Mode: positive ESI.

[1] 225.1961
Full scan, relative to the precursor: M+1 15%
strong (>30%): 225.196 [C13H25N2O+ (precursor)]
medium (5-30%): 102.128 [C6H16N+ (C7H9NO lost)]
weak (<5%): 88.112 [C5H14N+ (C8H11NO lost)] 100.112 [C6H14N+ (piece *NC1CCCCC1)] 184.065
Call: Best structure, with high confidence: Dicyclohexylurea, O=C(NC1CCCCC1)NC1CCCCC1 (C13H24N2O, [M+H]+). Class: Organic carbonic acids and derivatives. RT 180 s. Collision energy 21.
Structure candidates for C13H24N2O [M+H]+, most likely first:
- Dicyclohexylurea, O=C(NC1CCCCC1)NC1CCCCC1 (0.91)
- none of these (0.09)

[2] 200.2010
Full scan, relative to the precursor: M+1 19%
strong (>30%): 140.143 [C9H18N+ (C3H8O lost)] 200.201 [C12H26NO+ (precursor)]
weak (<5%): 74.096 [C4H12N+ (C8H14O lost)] 106.867 129.945
Call: The ion is C12H26NO+. RT 31 s. Collision energy 21.

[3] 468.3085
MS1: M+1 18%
strong (>30%): 184.073 [C5H15NO4P+] 468.308 [C22H47NO7P+ (precursor)]
medium (5-30%): 104.107 [C5H14NO+] 159.121 224.243 437.268
Call: LPC 14:0, C22H46NO7P, [M+H]+; lysophosphatidylcholine by its class-specific fragments. Branching and the place of the chain on the backbone are not determined. RT 194 s. Collision energy 21.

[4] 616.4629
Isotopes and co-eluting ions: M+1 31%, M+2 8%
strong (>30%): 117.091 [C6H13O2+] 616.463 [C30H66NO11+ (precursor)]
medium (5-30%): 115.075 [C6H11O2+] 175.133 [C9H19O3+] 233.175 [C12H25O4+] 599.436 [C30H63O11+ (NH3 lost)]
weak (<5%): 99.080 [C6H11O+] 209.760 235.166 291.216 [C15H31O5+] 424.487 468.950 479.028 480.813 580.562
Call: [M+NH4]+ of C30H62O11: PPG (10), CC(O)COC(C)COC(C)COC(C)COC(C)COC(C)COC(C)COC(C)COC(C)COC(C)CO, or an isomer much like it. Class: Organooxygen compounds. RT 143 s. Collision energy 21.
Structure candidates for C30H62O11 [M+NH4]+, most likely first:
- PPG (10), CC(O)COC(C)COC(C)COC(C)COC(C)COC(C)COC(C)COC(C)COC(C)COC(C)CO (0.46)
- CC(O)COC(C)COC(C)COC(C)COC(C)COCC(C)OCC(C)OCC(C)OCC(C)OCC(C)O (0.10)
- none of these (0.44)

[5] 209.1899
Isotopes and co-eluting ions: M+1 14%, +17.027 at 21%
strong (>30%): 209.190 [C14H25O+ (precursor)]
medium (5-30%): 153.127 [C10H17O+ (C4H8 lost)]
weak (<5%): 53.989 77.100 83.086 [C6H11+ (C8H14O lost)] 95.085 [C7H11+ (C7H14O lost)] 110.023 125.096 [C8H13O+ (C6H12 lost)] 135.117 [C10H15+ (C4H10O lost)] 149.023 167.143 [C11H19O+ (C3H6 lost)] 191.179 [C14H23+ (H2O lost)]
Call: The ion is C14H25O+. RT 155 s. Collision energy 21.

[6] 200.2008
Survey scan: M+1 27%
strong (>30%): 140.143 [C9H18N+ (C3H8O lost)] 200.201 [C12H26NO+ (precursor)]
weak (<5%): 56.997 74.097 [C4H12N+ (C8H14O lost)] 153.943 163.034
Call: The ion is C12H26NO+. RT 78 s. Collision energy 21.

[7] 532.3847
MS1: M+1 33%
strong (>30%): 203.086 [C16H11+] 515.357 [C28H51O8+ (NH3 lost)] 532.384 [C28H54NO8+ (precursor)]
medium (5-30%): 82.005 [C4H2O2+•] 89.060 129.997 133.086 181.035 [C5H9O7+] 191.985 403.234 [C20H35O8+ (C8H19N lost)]
Call: C28H54NO8+; most likely C28H50O8 as [M+NH4]+. No structure assigned. RT 196 s. Collision energy 21.
Structure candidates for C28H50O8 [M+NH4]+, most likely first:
- CC(C)(C)CC(C)(C)c1ccc(OCCOCCOCCOCCOCCOCCOCCO)cc1 (0.48)
- none of these (0.52)

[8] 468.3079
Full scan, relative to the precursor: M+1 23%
strong (>30%): 184.073 [C5H15NO4P+] 468.308 [C22H47NO7P+ (precursor)]
medium (5-30%): 73.032 104.107 [C5H14NO+] 107.049 [C7H7O+] 131.070 [C6H11O3+] 152.134 263.141 [C12H24O4P+] 318.791 335.333 366.773 408.787 450.297 [C22H45NO6P+ (H2O lost)]
Call: [M+H]+ of LPC 14:0, C22H46NO7P (rule-based lipid annotation). RT 238 s. Collision energy 21.

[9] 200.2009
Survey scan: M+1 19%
strong (>30%): 200.201 [C12H26NO+ (precursor)]
medium (5-30%): 140.143 [C9H18N+ (C3H8O lost)]
weak (<5%): 74.096 [C4H12N+ (C8H14O lost)] 119.075
Call: The ion is C12H26NO+. RT 68 s. Collision energy 21.

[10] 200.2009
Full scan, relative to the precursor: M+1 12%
strong (>30%): 200.201 [C12H26NO+ (precursor)]
medium (5-30%): 140.143 [C9H18N+ (C3H8O lost)]
weak (<5%): 45.939 56.922 69.070 [C5H9+ (C7H17NO lost)] 70.951 111.005 112.120 122.157
Call: The ion is C12H26NO+. RT 240 s. Collision energy 21.

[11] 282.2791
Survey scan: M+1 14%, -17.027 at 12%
strong (>30%): 282.279 [C18H36NO+ (precursor)]
weak (<5%): 183.211 [C13H27+ (C5H9NO lost)] 203.085 252.269 [C17H34N+ (CH2O lost)]
Call: The ion is C18H36NO+. RT 224 s. Collision energy 21.

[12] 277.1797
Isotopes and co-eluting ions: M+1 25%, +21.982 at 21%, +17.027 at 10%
strong (>30%): 277.180 [C17H25O3+ (precursor)]
medium (5-30%): 221.118 [C13H17O3+ (C4H8 lost)] 235.169 [C15H23O2+ (C2H2O lost)]
weak (<5%): 78.955 219.024
Call: The ion is C17H25O3+. RT 229 s. Collision energy 21.

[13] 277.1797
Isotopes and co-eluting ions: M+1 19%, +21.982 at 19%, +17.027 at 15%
strong (>30%): 277.180 [C17H25O3+ (precursor)]
medium (5-30%): 221.117 [C13H17O3+ (C4H8 lost)] 235.169 [C15H23O2+ (C2H2O lost)]
weak (<5%): 71.086 [C5H11+] 247.035
Call: The ion is C17H25O3+. RT 40 s. Collision energy 21.

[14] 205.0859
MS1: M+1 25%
strong (>30%): 84.960 149.023 [C8H5O3+ (C4H8 lost)]
medium (5-30%): 57.070 [C4H9+ (C8H4O3 lost)] 89.078 141.181
Call: The ion is C12H13O3+. RT 74 s. Collision energy 21.
Structure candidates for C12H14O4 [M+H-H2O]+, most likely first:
- Monobutyl phthalate, CCCCOC(=O)c1ccccc1C(=O)O (0.30)
- Diethyl phthalate, CCOC(=O)c1ccccc1C(=O)OCC (0.08)
- none of these (0.62)

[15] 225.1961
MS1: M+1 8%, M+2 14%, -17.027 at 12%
strong (>30%): 225.196 [C13H25N2O+ (precursor)]
medium (5-30%): 100.112 [C6H14N+ (piece *NC1CCCCC1)] 102.128 [C6H16N+ (C7H9NO lost)]
weak (<5%): 88.030 [C7H4+•] 88.112 [C5H14N+ (C8H11NO lost)]
Call: Best structure, with high confidence: Dicyclohexylurea, O=C(NC1CCCCC1)NC1CCCCC1 (C13H24N2O, [M+H]+). Class: Organic carbonic acids and derivatives. RT 223 s. Collision energy 21.
Structure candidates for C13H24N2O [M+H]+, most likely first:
- Dicyclohexylurea, O=C(NC1CCCCC1)NC1CCCCC1 (0.91)
- none of these (0.09)

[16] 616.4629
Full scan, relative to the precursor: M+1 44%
strong (>30%): 117.091 [C6H13O2+] 616.463 [C30H66NO11+ (precursor)]
medium (5-30%): 175.133 [C9H19O3+] 233.175 [C12H25O4+] 599.432
weak (<5%): 115.075 [C6H11O2+] 373.664 563.295
Call: [M+NH4]+ of C30H62O11: PPG (10), CC(O)COC(C)COC(C)COC(C)COC(C)COC(C)COC(C)COC(C)COC(C)COC(C)CO, or an isomer much like it. Class: Organooxygen compounds. RT 125 s. Collision energy 21.
Structure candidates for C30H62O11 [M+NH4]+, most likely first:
- PPG (10), CC(O)COC(C)COC(C)COC(C)COC(C)COC(C)COC(C)COC(C)COC(C)COC(C)CO (0.46)
- CC(O)COC(C)COC(C)COC(C)COC(C)COCC(C)OCC(C)OCC(C)OCC(C)OCC(C)O (0.10)
- none of these (0.44)

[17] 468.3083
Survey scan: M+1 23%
strong (>30%): 104.107 [C5H14NO+] 184.073 [C5H15NO4P+] 468.308 [C22H47NO7P+ (precursor)]
medium (5-30%): 58.993 184.197 257.944 266.963 318.793 336.798 408.787 426.797 450.192 450.297 [C22H45NO6P+ (H2O lost)]
Call: lysophosphatidylcholine; LPC 14:0; C22H46NO7P; [M+H]+. The spectrum gives chain length, not branching or attachment site. RT 229 s. Collision energy 21.

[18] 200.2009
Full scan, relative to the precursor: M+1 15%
strong (>30%): 200.201 [C12H26NO+ (precursor)]
medium (5-30%): 140.143 [C9H18N+ (C3H8O lost)]
weak (<5%): 74.096 [C4H12N+ (C8H14O lost)] 80.951 126.091
Call: The ion is C12H26NO+. RT 59 s. Collision energy 21.

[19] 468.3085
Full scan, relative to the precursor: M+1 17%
strong (>30%): 184.073 [C5H15NO4P+] 468.308 [C22H47NO7P+ (precursor)]
medium (5-30%): 62.014 73.001 104.107 [C5H14NO+] 107.991 163.042 376.053 450.298 [C22H45NO6P+ (H2O lost)]
Call: LPC 14:0, C22H46NO7P, [M+H]+; lysophosphatidylcholine by its class-specific fragments. RT 212 s. Collision energy 21.

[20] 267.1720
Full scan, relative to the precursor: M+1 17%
strong (>30%): 98.984 [H4O4P+ (C12H24 lost)] 267.173 [C12H28O4P+ (precursor)]
medium (5-30%): 70.056 127.849 155.047 [C4H12O4P+ (C8H16 lost)] 211.110 [C8H20O4P+ (piece *OP(=O)(OCCCC)OCCCC)]
Call: Best structure, with high confidence: Tributyl phosphate, CCCCOP(=O)(OCCCC)OCCCC (C12H27O4P, [M+H]+). RT 200 s. Collision energy 21.
Structure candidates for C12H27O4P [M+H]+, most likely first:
- Tributyl phosphate, CCCCOP(=O)(OCCCC)OCCCC (0.90)
- none of these (0.10)

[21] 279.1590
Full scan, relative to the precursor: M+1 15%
strong (>30%): 149.023 [C8H5O3+ (C8H18O lost)] 167.034 [C8H7O4+ (C8H16 lost)]
medium (5-30%): 57.070 [C4H9+] 80.948 118.951 279.159 [C16H23O4+ (precursor)]
Call: The ion is C16H23O4+. Class: Benzene and substituted derivatives. RT 72 s. Collision energy 21.
Structure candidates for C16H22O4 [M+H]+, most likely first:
- O=C1CCC2(CC1)OOC1(O2)C2CC3CC(C2)CC1C3 (0.14)
- Octyl hydrogen phthalate, CCCCCCCCOC(=O)c1ccccc1C(=O)O (0.06)
- Diisobutyl phthalate, CC(C)COC(=O)c1ccccc1C(=O)OCC(C)C (0.04)
- none of these (0.76)

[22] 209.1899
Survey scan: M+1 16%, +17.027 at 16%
strong (>30%): 209.190 [C14H25O+ (precursor)]
medium (5-30%): 153.127 [C10H17O+ (C4H8 lost)]
weak (<5%): 55.054 [C4H7+ (C10H18O lost)] 57.070 [C4H9+ (C10H16O lost)] 73.993 83.085 [C6H11+ (C8H14O lost)] 85.102 [C6H13+ (C8H12O lost)] 95.085 [C7H11+ (C7H14O lost)] 97.101 [C7H13+ (C7H12O lost)] 107.086 [C8H11+ (C6H14O lost)] 109.101 [C8H13+ (C6H12O lost)] 125.096 [C8H13O+ (C6H12 lost)] 135.117 [C10H15+ (C4H10O lost)] 149.024 149.133 [C11H17+ (C3H8O lost)] 151.148 [C11H19+ (C3H6O lost)] 191.179 [C14H23+ (H2O lost)] 199.985
Call: The ion is C14H25O+. RT 138 s. Collision energy 21.

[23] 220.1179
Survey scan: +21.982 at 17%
strong (>30%): 90.055 [C3H8NO2+ (C6H10O3 lost)] 220.118 [C9H18NO5+ (precursor)]
medium (5-30%): 184.097 [C9H14NO3+ (2 H2O lost)] 202.107 [C9H16NO4+ (H2O lost)]
weak (<5%): 70.942 116.034 [C4H6NO3+ (piece *C(=O)NCCC(=O)O)]
Call: Best structure, with high confidence: pantothenic acid, CC(C)(CO)C(O)C(=O)NCCC(=O)O (C9H17NO5, [M+H]+). Class: Organooxygen compounds. RT 100 s. Collision energy 21.
Structure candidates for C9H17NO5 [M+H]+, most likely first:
- pantothenic acid, CC(C)(CO)C(O)C(=O)NCCC(=O)O (0.92)
- none of these (0.08)

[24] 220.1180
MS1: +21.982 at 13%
strong (>30%): 220.118 [C9H18NO5+ (precursor)]
medium (5-30%): 90.055 [C3H8NO2+ (C6H10O3 lost)] 184.097 [C9H14NO3+ (2 H2O lost)] 202.108 [C9H16NO4+ (H2O lost)]
weak (<5%): 93.068 104.056 111.941 116.035 [C4H6NO3+ (piece *C(=O)NCCC(=O)O)]
Call: Best structure, with high confidence: pantothenic acid, CC(C)(CO)C(O)C(=O)NCCC(=O)O (C9H17NO5, [M+H]+). Class: Organooxygen compounds. RT 109 s. Collision energy 21.
Structure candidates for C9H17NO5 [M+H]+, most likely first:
- pantothenic acid, CC(C)(CO)C(O)C(=O)NCCC(=O)O (0.91)
- none of these (0.09)

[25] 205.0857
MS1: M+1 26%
strong (>30%): 149.024 [C8H5O3+ (C4H8 lost)] 203.085
medium (5-30%): 57.070 [C4H9+ (C8H4O3 lost)] 63.957 102.134
Call: The ion is C12H13O3+. RT 56 s. Collision energy 21.
Structure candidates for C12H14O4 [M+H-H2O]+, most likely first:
- Diethyl phthalate, CCOC(=O)c1ccccc1C(=O)OCC (0.30)
- Monobutyl phthalate, CCCCOC(=O)c1ccccc1C(=O)O (0.10)
- none of these (0.60)

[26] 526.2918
strong (>30%): 202.078 385.274 [C25H37O3+ (C2H8NO4P lost)] 526.292 [C27H45NO7P+ (precursor)]
medium (5-30%): 65.079 93.070 [C7H9+] 106.102 203.082 261.171 [C16H23NO2+•] 261.874 313.900 327.201 401.223 [C24H34O3P+ (C3H11NO4 lost)]
Call: [M+H]+ of LPE 22:6, C27H44NO7P (rule-based lipid annotation). The chain is known only by its carbons and double bonds. RT 236 s. Collision energy 21.

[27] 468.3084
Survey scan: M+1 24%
strong (>30%): 184.073 [C5H15NO4P+] 203.085 468.308 [C22H47NO7P+ (precursor)]
medium (5-30%): 104.107 [C5H14NO+] 375.927 450.295 455.275
Call: Lipid: LPC 14:0 (C22H46NO7P, [M+H]+). The spectrum gives chain length, not branching or attachment site. RT 203 s. Collision energy 21.

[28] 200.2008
strong (>30%): 140.143 [C9H18N+ (C3H8O lost)] 200.201 [C12H26NO+ (precursor)]
medium (5-30%): 74.096 [C4H12N+ (C8H14O lost)]
weak (<5%): 78.075 125.878 170.939 188.009
Call: The ion is C12H26NO+. RT 159 s. Collision energy 21.

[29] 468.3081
strong (>30%): 184.073 [C5H15NO4P+] 408.787 468.308 [C22H47NO7P+ (precursor)]
medium (5-30%): 98.870 282.744 362.694
Call: The ion is C22H47NO7P+. Class: Glycerophospholipids. RT 185 s. Collision energy 21.

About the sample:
Organism or sample type: Homo sapiens; human cytomegalovirus
Mass spectrometer: Thermo Orbitrap Exploris 240
Preparation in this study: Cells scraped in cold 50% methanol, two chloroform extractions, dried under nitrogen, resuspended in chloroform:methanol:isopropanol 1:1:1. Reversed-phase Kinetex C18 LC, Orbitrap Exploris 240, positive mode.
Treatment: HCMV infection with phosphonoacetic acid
Method: positive mode, reversed phase C18
Time: 72 hours post infection
Dose: 100 ug/mL
Material: cultured primary fibroblast cells
Strain: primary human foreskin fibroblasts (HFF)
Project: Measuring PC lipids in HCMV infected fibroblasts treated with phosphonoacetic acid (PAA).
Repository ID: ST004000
